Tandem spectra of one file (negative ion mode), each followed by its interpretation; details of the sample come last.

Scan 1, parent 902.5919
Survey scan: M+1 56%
m/z=91.9717 intensity=27, m/z=91.9783 intensity=43, m/z=283.2433 intensity=42 id=C21H31-, m/z=285.0028 intensity=9 id=C7H10O10P-, m/z=307.2644 intensity=100 id=C20H35O2-, m/z=327.2330 intensity=94, m/z=532.3411 intensity=14, m/z=757.1574 intensity=9, m/z=773.9943 intensity=9, m/z=842.5806 intensity=11
Result: phosphatidylcholine; PC 20:2_22:6; C50H84NO8P; [M+HCOO]-. Eluted at 527 s. Collision energy 27.5.

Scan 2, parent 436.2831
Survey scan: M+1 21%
m/z=53.0055 intensity=5, m/z=56.9714 intensity=5, m/z=78.9595 intensity=17 id=O3P-, m/z=91.9759 intensity=13, m/z=95.9556 intensity=7, m/z=140.0134 intensity=20 id=C2H7NO4P-, m/z=166.8670 intensity=7, m/z=196.0390 intensity=44 id=C5H11NO5P-, m/z=239.2386 intensity=18 id=C16H31O-, m/z=371.0915 intensity=7, m/z=436.2829 intensity=100 id=precursor
Result: The ion is C21H43NO6P-. Eluted at 223 s. Collision energy 27.5.

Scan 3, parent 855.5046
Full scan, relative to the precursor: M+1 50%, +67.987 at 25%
m/z=80.9452 intensity=18, m/z=91.9758 intensity=100, m/z=112.9873 intensity=46 id=C4HO4-, m/z=163.2125 intensity=23, m/z=241.0127 intensity=100 id=C6H10O8P-, m/z=255.2338 intensity=67 id=C16H31O2-, m/z=280.7481 intensity=26, m/z=301.2168 intensity=61 id=C20H29O2-, m/z=307.6891 intensity=25, m/z=325.2973 intensity=24, m/z=391.2267 intensity=43, m/z=553.2803 intensity=30 id=C25H46O11P-, m/z=855.5062 intensity=50 id=precursor
Result: Fragments are those of a phosphatidylinositol. Mass fits PI 16:0_20:5, C45H77O13P, as [M-H]-. Double-bond positions are not determined. Eluted at 418 s. Collision energy 27.5.

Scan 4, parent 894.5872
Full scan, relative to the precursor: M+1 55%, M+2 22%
m/z=78.9594 intensity=6 id=O3P-, m/z=89.0252 intensity=100 id=C3H5O3-, m/z=91.9762 intensity=32, m/z=115.0958 intensity=6, m/z=118.1393 intensity=7, m/z=307.3722 intensity=7, m/z=414.0795 intensity=8, m/z=579.7778 intensity=7
Result: The ion is C49H85NO11P-. This ion alone may not settle the call. Eluted at 508 s. Collision energy 27.5.

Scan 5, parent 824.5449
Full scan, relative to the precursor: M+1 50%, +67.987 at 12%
m/z=277.2173 intensity=39 id=C18H29O2-, m/z=279.2330 intensity=100 id=C18H31O2-
Result: Level 3: PC 18:2_18:3 | C44H78NO8P | [M+HCOO]-. Eluted at 421 s. Collision energy 27.5.

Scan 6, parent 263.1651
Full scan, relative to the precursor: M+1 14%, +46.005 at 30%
m/z=57.0344 intensity=3 id=C3H5O-, m/z=59.0138 intensity=10 id=C2H3O2-, m/z=113.0987 intensity=4 id=C7H13O-, m/z=191.1455 intensity=10 id=C13H19O-, m/z=203.0635 intensity=2, m/z=219.1761 intensity=31 id=C15H23O-, m/z=263.1655 intensity=100 id=precursor
Result: Likely formula C16H24O3 ([M-H]-, ion C16H23O3-). Eluted at 106 s. Collision energy 27.5.
Chance of each structure for C16H24O3 [M-H]-: dinor-OPDA, CCC=CCC1C(=O)C=CC1CCCCCC(=O)O: 0.12; something else: 0.88

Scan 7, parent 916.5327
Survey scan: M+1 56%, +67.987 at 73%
m/z=69.0419 intensity=6, m/z=74.9934 intensity=6, m/z=91.9767 intensity=35, m/z=112.9870 intensity=100 id=C2H2NaO4-, m/z=169.0306 intensity=8, m/z=182.8129 intensity=7, m/z=182.9603 intensity=6, m/z=277.1811 intensity=28, m/z=389.2317 intensity=17, m/z=390.2420 intensity=16, m/z=416.6683 intensity=8, m/z=608.4050 intensity=15
Result: The ion is C48H80NNaO12P-. This ion alone may not settle the call. Eluted at 427 s. Collision energy 27.5.

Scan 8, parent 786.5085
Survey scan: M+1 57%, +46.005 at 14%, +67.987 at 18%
m/z=91.9731 intensity=39, m/z=91.9790 intensity=32, m/z=279.2333 intensity=29 id=C18H31O2-, m/z=303.2330 intensity=100 id=C20H31O2-, m/z=474.5290 intensity=18
Result: Likely formula C45H74NO8P ([M-H]-, ion C45H73NO8P-). Eluted at 466 s. Collision energy 27.5.

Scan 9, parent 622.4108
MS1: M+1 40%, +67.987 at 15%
m/z=70.9637 intensity=4, m/z=91.9761 intensity=17, m/z=224.0701 intensity=12 id=C7H15NO5P-, m/z=233.0504 intensity=6, m/z=337.3117 intensity=100 id=C22H41O2-, m/z=562.3908 intensity=33 id=C29H57NO7P-, m/z=579.8204 intensity=8
Result: lysophosphatidylcholine; LPC 22:1; C30H60NO7P; [M+HCOO]-. Eluted at 291 s. Collision energy 27.5.

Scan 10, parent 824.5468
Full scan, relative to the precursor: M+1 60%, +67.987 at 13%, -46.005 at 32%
m/z=59.0743 intensity=16, m/z=60.0688 intensity=17, m/z=78.9928 intensity=14, m/z=91.9773 intensity=63, m/z=255.2328 intensity=93 id=C16H31O2-, m/z=257.2292 intensity=25 id=C19H29-, m/z=301.2166 intensity=100 id=C20H29O2-, m/z=303.2345 intensity=51 id=C20H31O2-, m/z=432.3659 intensity=19, m/z=475.5612 intensity=22, m/z=559.1921 intensity=19, m/z=790.9231 intensity=22
Result: The ion is C45H79NO10P-. Eluted at 494 s. Collision energy 27.5.

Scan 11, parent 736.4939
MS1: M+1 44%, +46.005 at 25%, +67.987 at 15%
m/z=75.8951 intensity=19, m/z=91.9747 intensity=69, m/z=136.8989 intensity=24, m/z=255.2334 intensity=84 id=C16H31O2-, m/z=257.2264 intensity=35 id=C19H29-, m/z=301.2164 intensity=100 id=C20H29O2-, m/z=493.0052 intensity=28
Result: Likely formula C41H72NO8P ([M-H]-, ion C41H71NO8P-). Eluted at 491 s. Collision energy 27.5.

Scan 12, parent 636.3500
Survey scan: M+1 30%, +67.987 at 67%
m/z=55.0158 intensity=26, m/z=91.9764 intensity=100, m/z=112.9871 intensity=80 id=C2F3O2-, m/z=211.2193 intensity=31, m/z=285.7880 intensity=38
Result: Likely formula C26H54NO7P ([M+CF3COO]-, ion C28H54F3NO9P-). Class: Glycerophospholipids. This ion alone may not settle the call. Eluted at 254 s. Collision energy 27.5.

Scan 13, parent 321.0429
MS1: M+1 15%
m/z=79.9577 intensity=10, m/z=80.9656 intensity=7 id=HO3S-, m/z=91.9745 intensity=2, m/z=119.0518 intensity=5 id=C8H7O-, m/z=121.0308 intensity=13 id=C7H5O2-, m/z=135.0468 intensity=2 id=C8H7O2-, m/z=229.0629 intensity=5, m/z=241.0876 intensity=40 id=C15H13O3-, m/z=321.0442 intensity=100 id=precursor
Result: Likely formula C15H14O6S ([M-H]-, ion C15H13O6S-). Eluted at 84 s. Collision energy 27.5.
Chance of each structure for C15H14O6S [M-H]-: O=S(=O)(O)Oc1ccc(C2COc3cc(O)ccc3C2)cc1: 0.44; O=S(=O)(O)Oc1ccc2c(c1)OCC(c1ccc(O)cc1)C2 (in silico): 0.03; something else: 0.53

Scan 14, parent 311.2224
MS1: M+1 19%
m/z=91.9728 intensity=4, m/z=120.0086 intensity=3, m/z=120.9778 intensity=3, m/z=122.0093 intensity=3, m/z=135.0020 intensity=3, m/z=171.1040 intensity=3 id=C9H15O3-, m/z=223.1706 intensity=7 id=C14H23O2-, m/z=293.2128 intensity=34 id=C18H29O3-, m/z=297.0724 intensity=3, m/z=311.2231 intensity=100 id=precursor
Result: Likely formula C18H32O4 ([M-H]-, ion C18H31O4-). Eluted at 108 s. Collision energy 27.5.

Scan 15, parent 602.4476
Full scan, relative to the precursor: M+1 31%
m/z=91.9735 intensity=10, m/z=91.9788 intensity=4, m/z=336.2223 intensity=7 id=C16H34NO4S-, m/z=350.2373 intensity=100 id=C17H36NO4S-, m/z=364.2527 intensity=10 id=C18H38NO4S-, m/z=602.4481 intensity=29 id=precursor
Result: Likely formula C33H65NO6S ([M-H]-, ion C33H64NO6S-). Eluted at 364 s. Collision energy 27.5.

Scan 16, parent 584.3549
m/z=89.0251 intensity=100 id=C3H5O3-, m/z=255.2334 intensity=15 id=C16H31O2-, m/z=480.3104 intensity=5 id=C23H47NO7P-
Result: The ion is C27H55NO10P-. This ion alone may not settle the call. Eluted at 189 s. Collision energy 27.5.

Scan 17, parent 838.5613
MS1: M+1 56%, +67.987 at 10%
m/z=91.9735 intensity=13, m/z=224.0694 intensity=5 id=C7H15NO5P-, m/z=259.2436 intensity=8 id=C19H31-, m/z=267.2336 intensity=40 id=C17H31O2-, m/z=303.2333 intensity=100 id=C20H31O2-, m/z=492.3060 intensity=8, m/z=778.5412 intensity=5 id=C44H77NO8P-
Result: PC 17:1_20:4, C45H80NO8P, [M+HCOO]-; phosphatidylcholine by its class-specific fragments. Eluted at 488 s. Collision energy 27.5.

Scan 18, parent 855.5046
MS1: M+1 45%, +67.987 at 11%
m/z=65.9943 intensity=26, m/z=91.9728 intensity=88, m/z=91.9790 intensity=63, m/z=119.1207 intensity=27, m/z=127.1660 intensity=25, m/z=152.9971 intensity=35 id=C3H6O5P-, m/z=225.9337 intensity=34, m/z=241.0132 intensity=60 id=C6H10O8P-, m/z=253.2175 intensity=96 id=C16H29O2-, m/z=303.2338 intensity=100 id=C20H31O2-, m/z=359.7923 intensity=35, m/z=405.1929 intensity=31, m/z=481.4817 intensity=35 id=C35H61-, m/z=662.3162 intensity=37
Result: Head-group and chain ions give phosphatidylinositol: PI 16:1_20:4, C45H77O13P, [M-H]-. Double-bond positions are not determined. Eluted at 396 s. Collision energy 27.5.

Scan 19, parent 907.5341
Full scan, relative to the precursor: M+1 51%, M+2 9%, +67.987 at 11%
m/z=91.9716 intensity=45, m/z=91.9779 intensity=100, m/z=136.9305 intensity=17, m/z=241.0117 intensity=36 id=C6H10O8P-, m/z=281.2487 intensity=63 id=C18H33O2-, m/z=327.2340 intensity=23, m/z=609.5524 intensity=20, m/z=907.5386 intensity=32 id=precursor
Result: Head-group and chain ions give phosphatidylinositol: PI 18:1_22:6, C49H81O13P, [M-H]-. Eluted at 459 s. Collision energy 27.5.

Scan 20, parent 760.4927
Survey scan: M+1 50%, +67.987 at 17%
m/z=91.9745 intensity=36, m/z=247.8735 intensity=10, m/z=253.2176 intensity=100 id=C16H29O2-, m/z=283.2419 intensity=41, m/z=327.2340 intensity=57, m/z=450.2651 intensity=10
Result: Likely formula C43H72NO8P ([M-H]-, ion C43H71NO8P-). Eluted at 441 s. Collision energy 27.5.

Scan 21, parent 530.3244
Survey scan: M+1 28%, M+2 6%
m/z=224.0700 intensity=11 id=C7H15NO5P-, m/z=305.2489 intensity=100 id=C20H33O2-, m/z=530.3251 intensity=4 id=precursor
Result: The ion is C27H49NO7P-. Eluted at 177 s. Collision energy 27.5.

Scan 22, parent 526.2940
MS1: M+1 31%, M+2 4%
m/z=59.0136 intensity=5 id=C2H3O2-, m/z=78.9595 intensity=5 id=O3P-, m/z=168.0442 intensity=5 id=C4H11NO4P-, m/z=203.1815 intensity=9 id=C15H23-, m/z=224.0697 intensity=29 id=C7H15NO5P-, m/z=242.0804 intensity=8 id=C7H17NO6P-, m/z=257.2277 intensity=27 id=C19H29-, m/z=301.2176 intensity=100 id=C20H29O2-, m/z=526.2961 intensity=7 id=precursor
Result: The ion is C27H45NO7P-. Eluted at 131 s. Collision energy 27.5.

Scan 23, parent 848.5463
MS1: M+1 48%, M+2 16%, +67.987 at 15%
m/z=78.9128 intensity=6, m/z=91.9742 intensity=28, m/z=117.0249 intensity=7, m/z=196.7689 intensity=7, m/z=209.8290 intensity=7, m/z=224.0694 intensity=8 id=C7H15NO5P-, m/z=234.8866 intensity=7, m/z=237.0419 intensity=7 id=C11H9O6-, m/z=257.2280 intensity=15 id=C19H29-, m/z=277.2172 intensity=43 id=C18H29O2-, m/z=279.2331 intensity=75 id=C18H31O2-, m/z=301.2170 intensity=74 id=C20H29O2-, m/z=303.2329 intensity=100 id=C20H31O2-, m/z=398.6672 intensity=7, m/z=401.2597 intensity=6, m/z=416.2994 intensity=7 id=C29H38NO-, m/z=504.3099 intensity=9 id=C25H47NO7P-, m/z=788.5305 intensity=9
Result: PC 38:7, C46H78NO8P, [M+HCOO]-; phosphatidylcholine by its class-specific fragments. Eluted at 408 s. Collision energy 27.5.

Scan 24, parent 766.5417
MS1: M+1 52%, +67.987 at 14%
m/z=91.9748 intensity=22, m/z=103.8510 intensity=11, m/z=216.8555 intensity=15, m/z=253.2186 intensity=21 id=C16H29O2-, m/z=255.2335 intensity=100 id=C16H31O2-, m/z=279.2332 intensity=33 id=C18H31O2-, m/z=303.2323 intensity=76 id=C20H31O2-, m/z=501.1053 intensity=13, m/z=652.4597 intensity=12
Result: Likely formula C43H78NO8P ([M-H]-, ion C43H77NO8P-). Eluted at 521 s. Collision energy 27.5.

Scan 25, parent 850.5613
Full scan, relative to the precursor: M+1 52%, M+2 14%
m/z=91.9729 intensity=7, m/z=168.0443 intensity=6 id=C4H11NO4P-, m/z=224.0695 intensity=5 id=C7H15NO5P-, m/z=257.2271 intensity=6 id=C19H29-, m/z=259.2441 intensity=8 id=C19H31-, m/z=279.2332 intensity=55 id=C18H31O2-, m/z=281.2489 intensity=21 id=C18H33O2-, m/z=301.2176 intensity=29 id=C20H29O2-, m/z=303.2332 intensity=100 id=C20H31O2-, m/z=504.3096 intensity=5 id=C25H47NO7P-, m/z=790.5335 intensity=5
Result: Likely formula C46H80NO8P ([M+HCOO]-, ion C47H81NO10P-). Eluted at 474 s. Collision energy 27.5.

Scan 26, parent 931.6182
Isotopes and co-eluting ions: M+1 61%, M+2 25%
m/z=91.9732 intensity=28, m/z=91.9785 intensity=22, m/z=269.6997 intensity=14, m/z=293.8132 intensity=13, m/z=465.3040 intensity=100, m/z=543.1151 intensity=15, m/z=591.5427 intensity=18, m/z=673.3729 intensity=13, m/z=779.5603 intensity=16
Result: The ion is C54H91O8S2-. Class: Steroids and steroid derivatives. This ion alone may not settle the call. Eluted at 304 s. Collision energy 27.5.

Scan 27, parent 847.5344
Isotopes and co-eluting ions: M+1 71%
m/z=89.0251 intensity=40 id=C3H5O3-, m/z=91.9752 intensity=100, m/z=152.9966 intensity=15 id=C3H6O5P-, m/z=220.0204 intensity=11, m/z=241.0117 intensity=25 id=C6H10O8P-, m/z=269.2490 intensity=55 id=C17H33O2-, m/z=279.2334 intensity=60 id=C18H31O2-, m/z=352.1447 intensity=11 id=C18H25O5P-•, m/z=405.2385 intensity=24, m/z=537.1368 intensity=14, m/z=559.4486 intensity=15 id=C32H64O5P-, m/z=634.2145 intensity=12, m/z=847.5342 intensity=46 id=precursor
Result: Level 3: PI 17:0_18:2 | C44H81O13P | [M-H]-. Eluted at 538 s. Collision energy 27.5.

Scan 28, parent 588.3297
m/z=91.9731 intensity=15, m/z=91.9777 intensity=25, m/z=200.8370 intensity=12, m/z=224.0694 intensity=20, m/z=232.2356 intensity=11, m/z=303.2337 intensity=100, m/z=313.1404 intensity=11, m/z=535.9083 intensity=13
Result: The ion is C27H52NNaO9P-. This ion alone may not settle the call. Eluted at 186 s. Collision energy 27.5.

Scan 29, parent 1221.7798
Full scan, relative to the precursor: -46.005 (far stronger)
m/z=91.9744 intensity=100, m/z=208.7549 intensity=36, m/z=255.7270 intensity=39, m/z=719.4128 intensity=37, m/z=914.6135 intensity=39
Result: The ion is C74H109O14-. This ion alone may not settle the call. Eluted at 505 s. Collision energy 27.5.

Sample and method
Species: Mus musculus
Instrument: Thermo Q Exactive Orbitrap
Study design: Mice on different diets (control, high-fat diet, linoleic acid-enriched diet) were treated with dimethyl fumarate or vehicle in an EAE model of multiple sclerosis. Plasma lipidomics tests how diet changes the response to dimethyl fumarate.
This injection: material: blood plasma; medium: control diet; treatment: vehicle; sample source: Plasma; chromatography: Reversed phase; Thermo Acclaim C30 (150 x 2.1mm,3um)
Project: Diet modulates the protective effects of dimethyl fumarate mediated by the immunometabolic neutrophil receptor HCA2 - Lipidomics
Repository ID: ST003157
